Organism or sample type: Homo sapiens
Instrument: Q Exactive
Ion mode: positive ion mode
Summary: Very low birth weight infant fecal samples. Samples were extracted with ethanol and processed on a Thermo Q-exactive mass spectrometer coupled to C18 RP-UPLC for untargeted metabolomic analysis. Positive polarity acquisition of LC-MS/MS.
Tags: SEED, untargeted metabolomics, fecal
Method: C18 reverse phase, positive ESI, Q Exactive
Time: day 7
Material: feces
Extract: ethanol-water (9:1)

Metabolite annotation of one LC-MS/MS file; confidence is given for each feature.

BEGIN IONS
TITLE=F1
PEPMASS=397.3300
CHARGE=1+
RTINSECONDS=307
55.055 154 C4H7+
57.070 360 C4H9+
67.055 235 C5H7+
69.070 291 C5H9+
71.086 947 C5H11+
81.070 566 C6H9+
83.086 360 C6H11+
85.101 141 C6H13+
93.070 207 C7H9+
95.086 596 C7H11+
97.101 363 C7H13+
99.081 588 C6H11O+
105.070 130
107.086 260 C8H11+
109.101 436 C8H13+
111.081 151 C7H11O+
111.117 182 C8H15+
119.086 125
121.101 309 C9H13+
123.117 183 C9H15+
125.096 186 C8H13O+
133.101 188
135.117 262 C10H15+
137.132 137 C10H17+
145.101 143
147.117 140
149.133 126 C11H17+
159.117 169
161.133 206
163.148 134 C12H19+
263.236 141
353.341 144
361.309 188 C24H41O2+ (loss of 2 H2O)
379.321 999 C24H43O3+ (loss of H2O)
380.321 232
397.334 164 precursor
END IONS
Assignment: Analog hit: FA 22:1 | [M+H]+ | delta +58.0055 | +C2H2O2. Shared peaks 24, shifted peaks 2. Formula C24H44O4, [M+H]+. The link is tentative.

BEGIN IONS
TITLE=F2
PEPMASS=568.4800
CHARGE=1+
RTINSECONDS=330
57.034 110 C3H5O+
57.070 278 C4H9+
59.050 111 C3H7O+
69.070 55 C5H9+
71.086 289 C5H11+
73.065 66 C4H9O+
81.070 57 C6H9+
82.065 52
83.086 71 C6H11+
85.101 177 C6H13+
87.044 62 C4H7O2+
89.060 999
95.086 52 C7H11+
97.101 73 C7H13+
99.117 41 C7H15+
111.117 51 C8H15+
117.091 79 C6H13O2+
133.086 512
157.122 48 C9H17O2+
177.112 121
236.237 95 C16H30N+
237.240 90
252.269 44 C17H34N+
253.273 46
264.269 509 C18H34N+
265.272 577
266.275 64
282.278 60 C18H36NO+
283.283 68
327.202 59 C14H31O8+
447.348 53
551.453 50 C30H63O8+ (loss of NH3)
END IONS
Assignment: Ion formula C30H66NO8+; adduct and structure open.

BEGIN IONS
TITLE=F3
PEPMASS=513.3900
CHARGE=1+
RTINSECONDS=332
57.070 318 C4H9+
60.045 559
69.070 202 C5H9+
71.086 156 C5H11+
74.097 305
81.070 326 C6H9+
83.086 203 C6H11+
85.101 93 C6H13+
87.044 103 C4H7O2+
89.060 410
93.070 202 C7H9+
95.049 208 C6H7O+
95.086 512 C7H11+
97.101 107 C7H13+
107.086 91 C8H11+
109.101 262 C8H13+
119.086 110 C9H11+
121.101 260 C9H13+
123.081 79 C8H11O+
123.117 193 C9H15+
126.091 73
133.086 200
133.102 165 C10H13+
135.117 210 C10H15+
138.092 631
139.075 70 C8H11O2+
147.117 206 C11H15+
156.102 402
174.113 84
175.148 90 C13H19+
189.164 459 C14H21+
191.180 669 C14H23+
203.180 999 C15H23+
204.184 198
263.201 116 C17H27O2+
494.423 97
END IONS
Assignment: Ion formula C33H53O4+; adduct and structure open. Likely class: Prenol lipids.

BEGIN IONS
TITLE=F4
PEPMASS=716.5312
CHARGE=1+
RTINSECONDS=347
55.055 104 C4H7+
57.070 137 C4H9+
59.050 168 C3H7O+
67.055 81 C5H7+
69.070 83 C5H9+
71.086 119 C5H11+
81.070 137 C6H9+
83.086 153 C6H11+
85.101 81 C6H13+
89.060 80
95.086 140 C7H11+
97.101 449 C7H13+
101.060 241 C5H9O2+
107.086 136 C8H11+
109.101 121 C8H13+
125.096 529 C8H13O+
135.081 82 C9H11O+
143.106 40 C8H15O2+
153.091 75 C9H13O2+
171.102 119 C9H15O3+
189.112 559 C9H17O4+
227.128 999 C12H19O4+
228.132 102
245.139 82 C12H21O5+
252.269 97 C17H34N+
264.268 605 C18H34N+
265.273 131
397.222 434
398.225 86
415.233 336 C21H35O8+
416.238 73
511.399 294 C30H55O6+
512.404 85
518.493 95 C34H64NO2+
END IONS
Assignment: Ion formula C39H74NO10+; adduct and structure open. Likely class: Glycerolipids.

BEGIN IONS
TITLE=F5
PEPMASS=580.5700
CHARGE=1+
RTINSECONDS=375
55.055 48 C4H7+
57.070 90 C4H9+
67.054 68 C5H7+
69.070 121 C5H9+
71.086 51 C5H11+
81.070 106 C6H9+
82.065 109 C5H8N+
83.086 132 C6H11+
93.070 71 C7H9+
95.086 122 C7H11+
97.101 131 C7H13+
107.085 66 C8H11+
109.101 75 C8H13+
111.117 83 C8H15+
119.086 52 C9H11+
121.101 89 C9H13+
133.101 54 C10H13+
135.117 74 C10H15+
224.237 44 C15H30N+
236.238 419 C16H30N+
237.241 62
238.253 92 C16H32N+
245.226 91 C18H29+
250.253 951 C17H32N+
251.256 155
252.269 91 C17H34N+
262.252 59 C18H32N+
263.236 111 C18H31O+
264.268 999 C18H34N+
265.273 160
268.264 119 C17H34NO+
278.284 102 C19H36N+
282.278 221 C18H36NO+
283.283 42
324.289 68 C20H38NO2+
562.553 104 C37H72NO2+ (loss of H2O)
END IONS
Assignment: C37H74NO3+; most likely C37H73NO3 as [M+H]+. No structure assigned. Likely class: Sphingolipids.

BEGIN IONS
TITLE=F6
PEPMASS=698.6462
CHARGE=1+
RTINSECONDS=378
56.050 57 C3H6N+
57.071 72 C4H9+
60.045 999 C2H6NO+
67.055 135 C5H7+
69.070 153 C5H9+
71.086 62 C5H11+
81.070 187 C6H9+
83.086 148 C6H11+
85.101 43 C6H13+
86.060 43 C4H8NO+
93.070 74 C7H9+
95.086 220 C7H11+
97.065 51 C6H9O+
97.101 144 C7H13+
107.085 62 C8H11+
109.102 133 C8H13+
119.086 186 C9H11+
120.088 53
121.101 72 C9H13+
133.101 48 C10H13+
135.117 50 C10H15+
149.096 50 C10H13O+
178.802 41
252.269 55 C17H34N+
261.221 41 C18H29O+
262.253 165 C18H32N+
264.268 363 C18H34N+
278.247 65 C18H32NO+
280.264 64 C18H34NO+
282.279 509 C18H36NO+
296.257 55 C18H34NO2+
298.274 49 C18H36NO2+
512.605 40
536.508 45
680.638 222 C46H82NO2+ (loss of H2O)
681.640 79
END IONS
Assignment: Ion C46H84NO3+; neutral C46H83NO3, RDBE 6; structure open.

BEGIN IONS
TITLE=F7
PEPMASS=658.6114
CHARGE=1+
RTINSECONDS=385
57.070 59 C4H9+
59.050 81 C3H7O+
65.913 46
65.968 38
71.086 51 C5H11+
75.052 50
75.998 45
85.102 47 C6H13+
87.015 58
89.060 86
309.278 359
310.282 55
341.329 50
373.955 52
658.612 999 precursor
END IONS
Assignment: Lipid Cer 41:1;O2 (C41H81NO3, [M+Na]+); chains and positions are not fixed. Another ion of the same compound would help confirm this.

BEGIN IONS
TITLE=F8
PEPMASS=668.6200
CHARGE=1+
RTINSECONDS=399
56.050 41 C3H6N+
57.034 101 C3H5O+
57.071 61 C4H9+
59.050 281 C3H7O+
60.045 999 C2H6NO+
67.055 84 C5H7+
71.086 98 C5H11+
79.055 62 C6H7+
81.070 92 C6H9+
83.085 54 C6H11+
93.070 100 C7H9+
95.086 206 C7H11+
97.101 99 C7H13+
107.086 59 C8H11+
109.101 58 C8H13+
117.092 55 C6H13O2+
133.101 70 C10H13+
147.116 62 C11H15+
262.252 396 C18H32N+
263.256 85
280.263 368 C18H34NO+
281.268 88
282.278 57 C18H36NO+
298.274 126 C18H36NO2+
305.967 56
318.299 61 C18H40NO3+
510.147 53
581.566 66
650.613 225
651.628 57
END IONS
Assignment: Ion formula C41H82NO5+; adduct and structure open. Likely class: Sphingolipids.

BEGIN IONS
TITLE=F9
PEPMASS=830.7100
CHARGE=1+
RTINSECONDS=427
56.050 45 C3H6N+
59.050 246 C3H7O+
60.045 999 C2H6NO+
71.086 62 C5H11+
85.101 71 C6H13+
95.086 93 C7H11+
109.102 59 C8H13+
264.268 586 C18H34N+
265.250 63
282.278 553 C18H36NO+
300.291 443 C18H38NO2+
318.301 138 C18H40NO3+
349.665 63
423.731 62
650.644 330 C42H84NO3+
651.648 131
END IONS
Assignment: C48H96NO9+; most likely C48H95NO9 as [M+H]+. No structure assigned.

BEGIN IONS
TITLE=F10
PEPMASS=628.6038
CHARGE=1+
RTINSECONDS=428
57.034 162 C3H5O+
59.050 486 C3H7O+
81.031 82
82.065 96 C5H8N+
87.044 46 C4H7O2+
117.091 47 C6H13O2+
250.253 75 C17H32N+
252.268 89 C17H34N+
262.253 968 C18H32N+
263.256 203
264.268 999 C18H34N+
265.273 163
280.264 156 C18H34NO+
282.277 154
END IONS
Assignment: Cer 42:3;O2, C42H79NO3, [M+H-H2O]+; ceramide by its class-specific fragments. Only the total of carbons and double bonds is known.
